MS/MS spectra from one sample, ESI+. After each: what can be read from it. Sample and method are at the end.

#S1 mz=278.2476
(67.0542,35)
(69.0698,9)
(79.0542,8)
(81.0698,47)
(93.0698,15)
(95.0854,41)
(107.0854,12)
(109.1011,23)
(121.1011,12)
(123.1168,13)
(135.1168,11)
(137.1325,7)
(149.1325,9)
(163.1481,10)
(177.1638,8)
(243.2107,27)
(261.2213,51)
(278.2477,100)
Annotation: The ion is C18H32NO+. Likely class: Fatty Acyls. Collision energy 30.
Assigned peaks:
- m/z 67.0542 C5H7+
- m/z 69.0698 C5H9+
- m/z 79.0542 C6H7+
- m/z 81.0698 C6H9+
- m/z 93.0698 C7H9+
- m/z 95.0854 C7H11+
- m/z 107.0854 C8H11+
- m/z 109.1011 C8H13+
- m/z 121.1011 C9H13+
- m/z 123.1168 C9H15+
- m/z 135.1168 C10H15+
- m/z 137.1325 C10H17+
- m/z 149.1325 C11H17+
- m/z 163.1481 C12H19+
- m/z 177.1638 C13H21+
- m/z 243.2107 C18H27+ (loss of H2O + NH3)
- m/z 261.2213 C18H29O+ (loss of NH3)
- m/z 278.2477 C18H32NO+ precursor

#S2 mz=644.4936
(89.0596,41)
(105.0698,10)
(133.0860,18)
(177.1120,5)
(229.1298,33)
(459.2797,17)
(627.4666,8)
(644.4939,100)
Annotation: The ion is C32H70NO11+. Likely class: Organooxygen compounds. Collision energy 30.
Assigned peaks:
- m/z 89.0596 C4H9O2+
- m/z 105.0698 C8H9+
- m/z 133.0860 C6H13O3+
- m/z 177.1120 C8H17O4+
- m/z 459.2797 C20H43O11+
- m/z 627.4666 C32H67O11+ (loss of NH3)
- m/z 644.4939 C32H70NO11+ precursor

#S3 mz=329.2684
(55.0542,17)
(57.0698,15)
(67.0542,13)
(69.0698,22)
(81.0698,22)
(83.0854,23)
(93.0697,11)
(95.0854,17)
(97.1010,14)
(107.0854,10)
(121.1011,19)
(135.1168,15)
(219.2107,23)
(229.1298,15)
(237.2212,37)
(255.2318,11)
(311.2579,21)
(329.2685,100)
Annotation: [M+H]+ of MG 16:1, C19H36O4. Collision energy 30.
Assigned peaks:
- m/z 55.0542 C4H7+
- m/z 57.0698 C4H9+
- m/z 67.0542 C5H7+
- m/z 69.0698 C5H9+
- m/z 81.0698 C6H9+
- m/z 83.0854 C6H11+
- m/z 93.0697 C7H9+
- m/z 95.0854 C7H11+
- m/z 97.1010 C7H13+
- m/z 107.0854 C8H11+
- m/z 121.1011 C9H13+
- m/z 135.1168 C10H15+
- m/z 219.2107 C16H27+
- m/z 237.2212 C16H29O+ (loss of C3H8O3)
- m/z 255.2318 C16H31O2+ (loss of C3H6O2)
- m/z 311.2579 C19H35O3+ (loss of H2O)
- m/z 329.2685 C19H37O4+ precursor

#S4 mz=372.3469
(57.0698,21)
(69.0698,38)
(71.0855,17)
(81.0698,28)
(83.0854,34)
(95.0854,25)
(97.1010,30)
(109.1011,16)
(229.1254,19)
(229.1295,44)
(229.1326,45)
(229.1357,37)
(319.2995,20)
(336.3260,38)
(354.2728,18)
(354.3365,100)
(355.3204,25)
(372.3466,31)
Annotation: The ion is C22H46NO3+. Collision energy 30.
Assigned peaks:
- m/z 57.0698 C4H9+
- m/z 69.0698 C5H9+
- m/z 71.0855 C5H11+
- m/z 81.0698 C6H9+
- m/z 83.0854 C6H11+
- m/z 95.0854 C7H11+
- m/z 97.1010 C7H13+
- m/z 109.1011 C8H13+
- m/z 319.2995 C22H39O+ (loss of 2 H2O + NH3)
- m/z 336.3260 C22H42NO+ (loss of 2 H2O)
- m/z 354.3365 C22H44NO2+ (loss of H2O)
- m/z 355.3204 C22H43O3+ (loss of NH3)
- m/z 372.3466 C22H46NO3+ precursor

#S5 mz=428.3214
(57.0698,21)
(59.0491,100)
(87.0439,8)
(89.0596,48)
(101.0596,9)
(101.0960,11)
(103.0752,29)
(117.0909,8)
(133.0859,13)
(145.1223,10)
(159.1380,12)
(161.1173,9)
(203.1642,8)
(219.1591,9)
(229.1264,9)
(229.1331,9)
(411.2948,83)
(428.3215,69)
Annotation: Likely formula C20H42O8 ([M+NH4]+, ion C20H46NO8+). Likely class: Organooxygen compounds. Collision energy 30.
Assigned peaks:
- m/z 57.0698 C4H9+
- m/z 59.0491 C3H7O+
- m/z 87.0439 C4H7O2+
- m/z 89.0596 C4H9O2+
- m/z 101.0596 C5H9O2+
- m/z 101.0960 C6H13O+
- m/z 103.0752 C5H11O2+
- m/z 117.0909 C6H13O2+
- m/z 133.0859 C6H13O3+
- m/z 145.1223 C8H17O2+
- m/z 159.1380 C9H19O2+
- m/z 161.1173 C8H17O3+
- m/z 203.1642 C11H23O3+
- m/z 219.1591 C11H23O4+
- m/z 411.2948 C20H43O8+ (loss of NH3)
- m/z 428.3215 C20H46NO8+ precursor

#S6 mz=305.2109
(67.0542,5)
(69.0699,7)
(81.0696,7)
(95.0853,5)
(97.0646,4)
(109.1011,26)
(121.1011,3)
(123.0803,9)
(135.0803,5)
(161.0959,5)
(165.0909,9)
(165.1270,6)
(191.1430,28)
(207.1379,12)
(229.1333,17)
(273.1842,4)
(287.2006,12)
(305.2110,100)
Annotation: The ion is C19H29O3+. Collision energy 30.
Assigned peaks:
- m/z 67.0542 C5H7+
- m/z 69.0699 C5H9+
- m/z 81.0696 C6H9+
- m/z 95.0853 C7H11+
- m/z 97.0646 C6H9O+
- m/z 109.1011 C8H13+
- m/z 121.1011 C9H13+
- m/z 123.0803 C8H11O+
- m/z 135.0803 C9H11O+
- m/z 161.0959 C11H13O+
- m/z 165.0909 C10H13O2+
- m/z 165.1270 C11H17O+
- m/z 191.1430 C13H19O+
- m/z 207.1379 C13H19O2+ (loss of C6H10O)
- m/z 273.1842 C18H25O2+ (loss of CH4O)
- m/z 287.2006 C19H27O2+ (loss of H2O)
- m/z 305.2110 C19H29O3+ precursor

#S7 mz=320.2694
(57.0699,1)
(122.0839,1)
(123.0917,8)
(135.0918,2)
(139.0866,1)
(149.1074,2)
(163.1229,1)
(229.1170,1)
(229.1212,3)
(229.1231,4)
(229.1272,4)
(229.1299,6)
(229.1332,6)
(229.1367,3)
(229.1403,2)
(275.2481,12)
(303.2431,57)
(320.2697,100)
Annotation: The ion is C19H34N3O+. Collision energy 30.
Assigned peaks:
- m/z 123.0917 C7H11N2+
- m/z 275.2481 C18H31N2+ (loss of CH3NO)
- m/z 303.2431 C19H31N2O+ (loss of NH3)
- m/z 320.2697 C19H34N3O+ precursor

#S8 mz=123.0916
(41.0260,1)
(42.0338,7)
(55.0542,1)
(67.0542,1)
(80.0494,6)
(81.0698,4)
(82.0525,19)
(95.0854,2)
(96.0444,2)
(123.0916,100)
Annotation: The ion is C7H11N2+. Collision energy 30.
Assigned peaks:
- m/z 42.0338 C2H4N+ (loss of C5H7N)
- m/z 55.0542 C4H7+ (loss of C3H4N2)
- m/z 67.0542 C5H7+ (loss of C2H4N2)
- m/z 80.0494 C5H6N+ (loss of C2H5N)
- m/z 81.0698 C6H9+ (loss of CH2N2)
- m/z 123.0916 C7H11N2+ precursor

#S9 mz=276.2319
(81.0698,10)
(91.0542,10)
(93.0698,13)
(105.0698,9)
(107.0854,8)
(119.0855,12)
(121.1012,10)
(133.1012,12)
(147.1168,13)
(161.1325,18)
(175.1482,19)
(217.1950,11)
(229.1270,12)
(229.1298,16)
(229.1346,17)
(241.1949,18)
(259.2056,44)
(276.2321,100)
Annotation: The ion is C18H30NO+. Collision energy 30.
Assigned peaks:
- m/z 81.0698 C6H9+
- m/z 91.0542 C7H7+
- m/z 93.0698 C7H9+
- m/z 105.0698 C8H9+
- m/z 107.0854 C8H11+
- m/z 119.0855 C9H11+
- m/z 121.1012 C9H13+
- m/z 133.1012 C10H13+
- m/z 147.1168 C11H15+
- m/z 161.1325 C12H17+
- m/z 175.1482 C13H19+
- m/z 217.1950 C16H25+ (loss of C2H5NO)
- m/z 241.1949 C18H25+ (loss of H2O + NH3)
- m/z 259.2056 C18H27O+ (loss of NH3)
- m/z 276.2321 C18H30NO+ precursor

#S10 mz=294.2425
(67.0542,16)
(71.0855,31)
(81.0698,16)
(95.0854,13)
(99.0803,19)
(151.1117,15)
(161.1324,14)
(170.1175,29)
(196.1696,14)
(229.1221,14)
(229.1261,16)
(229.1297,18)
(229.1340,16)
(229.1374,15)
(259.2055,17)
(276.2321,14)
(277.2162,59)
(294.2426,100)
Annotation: The ion is C18H32NO2+. Collision energy 30.
Assigned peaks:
- m/z 67.0542 C5H7+
- m/z 71.0855 C5H11+
- m/z 81.0698 C6H9+
- m/z 95.0854 C7H11+
- m/z 99.0803 C6H11O+
- m/z 151.1117 C10H15O+
- m/z 161.1324 C12H17+
- m/z 170.1175 C9H16NO2+
- m/z 196.1696 C12H22NO+ (loss of C6H10O)
- m/z 259.2055 C18H27O+ (loss of H2O + NH3)
- m/z 276.2321 C18H30NO+ (loss of H2O)
- m/z 277.2162 C18H29O2+ (loss of NH3)
- m/z 294.2426 C18H32NO2+ precursor

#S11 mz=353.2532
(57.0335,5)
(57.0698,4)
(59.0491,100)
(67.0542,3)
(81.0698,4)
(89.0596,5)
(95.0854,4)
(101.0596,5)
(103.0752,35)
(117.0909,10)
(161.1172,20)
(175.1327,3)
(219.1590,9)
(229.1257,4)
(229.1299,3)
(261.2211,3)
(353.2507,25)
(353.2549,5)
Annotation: Likely formula C17H36O7 ([M+H]+, ion C17H37O7+). Likely class: Organooxygen compounds. Collision energy 30.
Possible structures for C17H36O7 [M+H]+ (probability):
- CC(O)COC(C)COC(C)COC(C)COC(C)COCCO (in silico), p=6%
- CC(CO)OCC(C)OCC(C)OCC(C)OCC(C)OCCO (in silico), p=5%
- none of these, p=89%
Assigned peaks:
- m/z 57.0335 C3H5O+
- m/z 59.0491 C3H7O+
- m/z 89.0596 C4H9O2+
- m/z 101.0596 C5H9O2+
- m/z 103.0752 C5H11O2+
- m/z 117.0909 C6H13O2+
- m/z 161.1172 C8H17O3+
- m/z 219.1590 C11H23O4+
- m/z 353.2507 C17H37O7+ precursor
- m/z 353.2549 C17H37O7+ precursor

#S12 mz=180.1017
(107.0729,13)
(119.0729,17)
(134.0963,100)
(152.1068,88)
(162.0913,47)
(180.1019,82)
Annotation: Likely formula C10H13NO2 ([M+H]+, ion C10H14NO2+). Collision energy 30.
Assigned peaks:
- m/z 107.0729 C7H9N+•
- m/z 119.0729 C8H9N+•
- m/z 134.0963 C9H12N+ (loss of CH2O2)
- m/z 152.1068 C9H14NO+ (loss of CO)
- m/z 162.0913 C10H12NO+ (loss of H2O)
- m/z 180.1019 C10H14NO2+ precursor

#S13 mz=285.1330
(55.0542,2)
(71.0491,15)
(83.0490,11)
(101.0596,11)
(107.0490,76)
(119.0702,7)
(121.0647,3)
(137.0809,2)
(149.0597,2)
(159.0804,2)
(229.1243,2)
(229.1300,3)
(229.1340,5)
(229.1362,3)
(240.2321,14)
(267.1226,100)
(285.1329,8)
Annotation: The ion is C14H21O6+. Likely class: Fatty Acyls. Collision energy 30.
Assigned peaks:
- m/z 71.0491 C4H7O+
- m/z 83.0490 C5H7O+
- m/z 101.0596 C5H9O2+
- m/z 107.0490 C7H7O+
- m/z 119.0702 C5H11O3+
- m/z 267.1226 C14H19O5+ (loss of H2O)
- m/z 285.1329 C14H21O6+ precursor

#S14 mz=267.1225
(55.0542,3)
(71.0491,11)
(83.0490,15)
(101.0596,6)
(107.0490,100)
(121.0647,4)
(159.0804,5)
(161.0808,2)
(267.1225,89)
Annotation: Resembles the [M+H-H2O]+ spectrum of Phomopsolid B (CC=C(C)C(=O)OC1C=CC(=O)OC1C=CC(O)C(C)O, m/z 279.1227); the precursor differs by -C. (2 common, 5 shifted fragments) Ion formula C14H19O5+. The formula is firmer than the structure. Co-elutes with S13, which gives this ion as a fragment: possibly formed in the source. Collision energy 30.
Assigned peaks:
- m/z 55.0542 C4H7+
- m/z 71.0491 C4H7O+
- m/z 83.0490 C5H7O+
- m/z 101.0596 C5H9O2+
- m/z 107.0490 C7H7O+
- m/z 121.0647 C8H9O+
- m/z 267.1225 C14H19O5+ precursor

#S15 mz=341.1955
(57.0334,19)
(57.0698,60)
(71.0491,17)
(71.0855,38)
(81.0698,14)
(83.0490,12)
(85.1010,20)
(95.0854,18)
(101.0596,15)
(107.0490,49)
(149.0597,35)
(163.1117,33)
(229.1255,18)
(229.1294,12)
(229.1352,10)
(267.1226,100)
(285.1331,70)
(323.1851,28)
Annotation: The ion is C18H29O6+. Likely class: Benzene and substituted derivatives. Collision energy 30.
Assigned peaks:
- m/z 57.0334 C3H5O+
- m/z 57.0698 C4H9+
- m/z 71.0491 C4H7O+
- m/z 71.0855 C5H11+
- m/z 81.0698 C6H9+
- m/z 83.0490 C5H7O+
- m/z 85.1010 C6H13+
- m/z 95.0854 C7H11+
- m/z 101.0596 C5H9O2+
- m/z 107.0490 C7H7O+
- m/z 149.0597 C9H9O2+
- m/z 163.1117 C11H15O+
- m/z 267.1226 C14H19O5+ (loss of C4H10O)
- m/z 285.1331 C14H21O6+ (loss of C4H8)
- m/z 323.1851 C18H27O5+ (loss of H2O)

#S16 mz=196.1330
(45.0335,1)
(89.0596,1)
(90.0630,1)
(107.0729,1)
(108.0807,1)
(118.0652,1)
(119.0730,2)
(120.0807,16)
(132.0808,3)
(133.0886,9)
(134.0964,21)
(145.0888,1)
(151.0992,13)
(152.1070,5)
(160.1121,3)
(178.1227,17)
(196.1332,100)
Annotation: [M+H]+ of 2,2'-[(4-Methylphenyl)imino]diethanol (C11H17NO2); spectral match. Cc1ccc(N(CCO)CCO)cc1. Collision energy 30.
Assigned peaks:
- m/z 108.0807 C7H10N+ (loss of C4H8O2)
- m/z 118.0652 C8H8N+ (loss of C3H10O2)
- m/z 120.0807 C8H10N+ (loss of C3H8O2)
- m/z 132.0808 C9H10N+ (loss of C2H8O2)
- m/z 134.0964 C9H12N+ (loss of C2H6O2)
- m/z 151.0992 C9H13NO+•
- m/z 152.1070 C9H14NO+ (loss of C2H4O)
- m/z 160.1121 C11H14N+ (loss of 2 H2O)
- m/z 178.1227 C11H16NO+ (loss of H2O)
- m/z 196.1332 C11H18NO2+ precursor

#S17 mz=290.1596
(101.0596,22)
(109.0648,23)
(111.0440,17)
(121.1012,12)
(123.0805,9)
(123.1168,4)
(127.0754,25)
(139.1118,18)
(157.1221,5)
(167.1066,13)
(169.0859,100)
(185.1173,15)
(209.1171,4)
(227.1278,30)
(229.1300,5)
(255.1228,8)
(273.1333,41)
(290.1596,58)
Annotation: The ion is C13H24NO6+. Collision energy 30.
Assigned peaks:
- m/z 101.0596 C5H9O2+
- m/z 109.0648 C7H9O+
- m/z 111.0440 C6H7O2+
- m/z 121.1012 C9H13+
- m/z 123.0805 C8H11O+
- m/z 123.1168 C9H15+
- m/z 127.0754 C7H11O2+
- m/z 139.1118 C9H15O+
- m/z 157.1221 C9H17O2+
- m/z 167.1066 C10H15O2+
- m/z 169.0859 C9H13O3+
- m/z 185.1173 C10H17O3+
- m/z 209.1171 C12H17O3+ (loss of CH7NO3)
- m/z 227.1278 C12H19O4+ (loss of CH5NO2)
- m/z 255.1228 C13H19O5+ (loss of H2O + NH3)
- m/z 273.1333 C13H21O6+ (loss of NH3)
- m/z 290.1596 C13H24NO6+ precursor

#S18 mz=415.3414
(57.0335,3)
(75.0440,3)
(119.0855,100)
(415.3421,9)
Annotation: Tentative composition C24H47O5+. This ion alone may not settle the call. Collision energy 30.
Assigned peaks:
- m/z 119.0855 C9H11+
- m/z 415.3421 C24H47O5+ precursor

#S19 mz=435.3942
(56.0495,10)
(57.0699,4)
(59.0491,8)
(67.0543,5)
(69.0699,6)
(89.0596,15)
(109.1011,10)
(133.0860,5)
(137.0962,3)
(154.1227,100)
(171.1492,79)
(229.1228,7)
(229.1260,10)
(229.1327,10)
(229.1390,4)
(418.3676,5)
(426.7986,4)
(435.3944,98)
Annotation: The ion is C27H51N2O2+. Collision energy 30.
Assigned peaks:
- m/z 56.0495 C3H6N+
- m/z 57.0699 C4H9+
- m/z 59.0491 C3H7O+
- m/z 67.0543 C5H7+
- m/z 69.0699 C5H9+
- m/z 109.1011 C8H13+
- m/z 154.1227 C9H16NO+
- m/z 171.1492 C9H19N2O+
- m/z 418.3676 C27H48NO2+ (loss of NH3)
- m/z 435.3944 C27H51N2O2+ precursor

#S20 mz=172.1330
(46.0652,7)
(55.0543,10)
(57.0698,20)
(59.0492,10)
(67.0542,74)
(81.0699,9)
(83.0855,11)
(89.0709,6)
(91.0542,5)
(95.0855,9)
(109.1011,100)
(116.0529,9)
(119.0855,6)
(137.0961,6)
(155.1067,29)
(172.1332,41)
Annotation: The ion is C9H18NO2+. Collision energy 30.
Assigned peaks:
- m/z 55.0543 C4H7+
- m/z 57.0698 C4H9+
- m/z 59.0492 C3H7O+
- m/z 67.0542 C5H7+
- m/z 81.0699 C6H9+ (loss of C3H9NO2)
- m/z 83.0855 C6H11+ (loss of C3H7NO2)
- m/z 91.0542 C7H7+ (loss of C2H11NO2)
- m/z 95.0855 C7H11+ (loss of C2H7NO2)
- m/z 109.1011 C8H13+ (loss of CH5NO2)
- m/z 119.0855 C9H11+ (loss of 2 H2O + NH3)
- m/z 137.0961 C9H13O+ (loss of H2O + NH3)
- m/z 155.1067 C9H15O2+ (loss of NH3)
- m/z 172.1332 C9H18NO2+ precursor

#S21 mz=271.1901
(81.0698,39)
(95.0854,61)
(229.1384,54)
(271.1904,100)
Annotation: The ion is C15H27O4+. Collision energy 30.
Assigned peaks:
- m/z 81.0698 C6H9+
- m/z 95.0854 C7H11+
- m/z 271.1904 C15H27O4+ precursor

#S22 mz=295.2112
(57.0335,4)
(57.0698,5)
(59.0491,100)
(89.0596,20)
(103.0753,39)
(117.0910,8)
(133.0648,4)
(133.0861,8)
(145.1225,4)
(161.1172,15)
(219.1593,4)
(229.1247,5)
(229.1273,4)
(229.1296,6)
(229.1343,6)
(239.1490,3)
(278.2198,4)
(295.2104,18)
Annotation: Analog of Tripropylene glycol butyl ether (CCCCOC(CC)OC(C)COC(O)CC); mass difference +46.0055, +CH2O2. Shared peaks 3, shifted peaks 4. Likely C14H30O6, observed as [M+H]+. Treat the relationship as a lead only. Collision energy 30.
Assigned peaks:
- m/z 57.0335 C3H5O+
- m/z 57.0698 C4H9+
- m/z 59.0491 C3H7O+
- m/z 103.0753 C5H11O2+
- m/z 117.0910 C6H13O2+
- m/z 161.1172 C8H17O3+
- m/z 219.1593 C11H23O4+ (loss of C3H8O2)
- m/z 295.2104 C14H31O6+ precursor

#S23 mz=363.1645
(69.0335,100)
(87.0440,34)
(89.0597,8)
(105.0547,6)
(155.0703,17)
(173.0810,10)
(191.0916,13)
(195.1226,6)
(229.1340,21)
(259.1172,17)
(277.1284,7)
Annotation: The ion is C16H27O9+. Likely class: Carboxylic acids and derivatives. Collision energy 30.
Assigned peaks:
- m/z 69.0335 C4H5O+
- m/z 87.0440 C4H7O2+
- m/z 89.0597 C4H9O2+
- m/z 105.0547 C4H9O3+
- m/z 155.0703 C8H11O3+
- m/z 173.0810 C8H13O4+
- m/z 191.0916 C8H15O5+
- m/z 195.1226 C8H19O5+
- m/z 259.1172 C12H19O6+
- m/z 277.1284 C12H21O7+ (loss of C4H6O2)

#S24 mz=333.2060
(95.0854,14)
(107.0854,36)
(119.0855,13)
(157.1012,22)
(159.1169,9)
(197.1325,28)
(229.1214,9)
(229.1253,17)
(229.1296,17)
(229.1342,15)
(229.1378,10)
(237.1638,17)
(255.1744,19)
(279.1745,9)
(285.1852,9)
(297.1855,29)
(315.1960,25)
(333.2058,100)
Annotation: The ion is C20H29O4+. Collision energy 30.
Assigned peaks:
- m/z 95.0854 C7H11+
- m/z 107.0854 C8H11+
- m/z 119.0855 C9H11+
- m/z 157.1012 C12H13+
- m/z 159.1169 C12H15+
- m/z 197.1325 C15H17+
- m/z 237.1638 C18H21+ (loss of C2H8O4)
- m/z 255.1744 C18H23O+ (loss of C2H6O3)
- m/z 279.1745 C20H23O+ (loss of 3 H2O)
- m/z 285.1852 C19H25O2+ (loss of CH4O2)
- m/z 297.1855 C20H25O2+ (loss of 2 H2O)
- m/z 315.1960 C20H27O3+ (loss of H2O)
- m/z 333.2058 C20H29O4+ precursor

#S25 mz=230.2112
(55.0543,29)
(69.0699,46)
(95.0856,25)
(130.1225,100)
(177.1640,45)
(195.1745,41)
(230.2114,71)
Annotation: The ion is C13H28NO2+. Collision energy 30.
Assigned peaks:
- m/z 55.0543 C4H7+
- m/z 69.0699 C5H9+
- m/z 95.0856 C7H11+
- m/z 130.1225 C7H16NO+
- m/z 177.1640 C13H21+ (loss of 2 H2O + NH3)
- m/z 195.1745 C13H23O+ (loss of H2O + NH3)
- m/z 230.2114 C13H28NO2+ precursor

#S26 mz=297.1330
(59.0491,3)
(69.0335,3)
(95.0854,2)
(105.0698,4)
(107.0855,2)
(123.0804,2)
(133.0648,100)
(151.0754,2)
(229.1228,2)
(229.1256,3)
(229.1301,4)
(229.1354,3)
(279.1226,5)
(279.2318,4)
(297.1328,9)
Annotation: The ion is C15H21O6+. Likely class: Benzene and substituted derivatives. Collision energy 30.
Assigned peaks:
- m/z 105.0698 C8H9+
- m/z 133.0648 C9H9O+
- m/z 279.1226 C15H19O5+ (loss of H2O)
- m/z 297.1328 C15H21O6+ precursor

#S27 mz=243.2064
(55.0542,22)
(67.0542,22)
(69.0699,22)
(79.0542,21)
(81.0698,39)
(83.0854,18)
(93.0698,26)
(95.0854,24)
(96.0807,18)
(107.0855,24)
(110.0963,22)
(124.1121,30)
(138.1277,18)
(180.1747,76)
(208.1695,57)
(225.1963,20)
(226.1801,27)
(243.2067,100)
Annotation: Likely formula C13H23NO2 ([M+NH4]+, ion C13H27N2O2+). Collision energy 30.
Possible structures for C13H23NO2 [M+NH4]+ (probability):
- 12-cyanododecanoic acid, N#CCCCCCCCCCCCC(=O)O, p=32%
- none of these, p=68%
Assigned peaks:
- m/z 55.0542 C4H7+
- m/z 67.0542 C5H7+
- m/z 69.0699 C5H9+
- m/z 79.0542 C6H7+
- m/z 81.0698 C6H9+
- m/z 83.0854 C6H11+
- m/z 93.0698 C7H9+
- m/z 95.0854 C7H11+
- m/z 96.0807 C6H10N+
- m/z 107.0855 C8H11+
- m/z 110.0963 C7H12N+
- m/z 124.1121 C8H14N+
- m/z 138.1277 C9H16N+
- m/z 180.1747 C12H22N+ (loss of CH5NO2)
- m/z 208.1695 C13H22NO+ (loss of H2O + NH3)
- m/z 225.1963 C13H25N2O+ (loss of H2O)
- m/z 226.1801 C13H24NO2+ (loss of NH3)
- m/z 243.2067 C13H27N2O2+ precursor

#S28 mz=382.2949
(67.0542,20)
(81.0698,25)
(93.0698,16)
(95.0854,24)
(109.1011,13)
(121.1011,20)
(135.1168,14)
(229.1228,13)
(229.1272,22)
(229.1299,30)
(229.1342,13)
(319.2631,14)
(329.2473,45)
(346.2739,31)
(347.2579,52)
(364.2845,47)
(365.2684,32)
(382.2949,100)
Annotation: The ion is C22H40NO4+. Collision energy 30.
Assigned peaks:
- m/z 67.0542 C5H7+
- m/z 81.0698 C6H9+
- m/z 93.0698 C7H9+
- m/z 95.0854 C7H11+
- m/z 109.1011 C8H13+
- m/z 121.1011 C9H13+
- m/z 135.1168 C10H15+
- m/z 319.2631 C21H35O2+ (loss of CH5NO2)
- m/z 329.2473 C22H33O2+ (loss of 2 H2O + NH3)
- m/z 346.2739 C22H36NO2+ (loss of 2 H2O)
- m/z 347.2579 C22H35O3+ (loss of H2O + NH3)
- m/z 364.2845 C22H38NO3+ (loss of H2O)
- m/z 365.2684 C22H37O4+ (loss of NH3)
- m/z 382.2949 C22H40NO4+ precursor

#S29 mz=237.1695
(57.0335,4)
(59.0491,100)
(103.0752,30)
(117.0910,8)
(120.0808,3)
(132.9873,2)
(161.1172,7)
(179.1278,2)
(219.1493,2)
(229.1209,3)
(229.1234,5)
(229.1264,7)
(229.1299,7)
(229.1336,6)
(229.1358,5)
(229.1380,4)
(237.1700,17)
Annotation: Likely formula C11H24O5 ([M+H]+, ion C11H25O5+). Likely class: Organooxygen compounds. Collision energy 30.
Assigned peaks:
- m/z 59.0491 C3H7O+
- m/z 103.0752 C5H11O2+
- m/z 117.0910 C6H13O2+
- m/z 161.1172 C8H17O3+ (loss of C3H8O2)
- m/z 237.1700 C11H25O5+ precursor
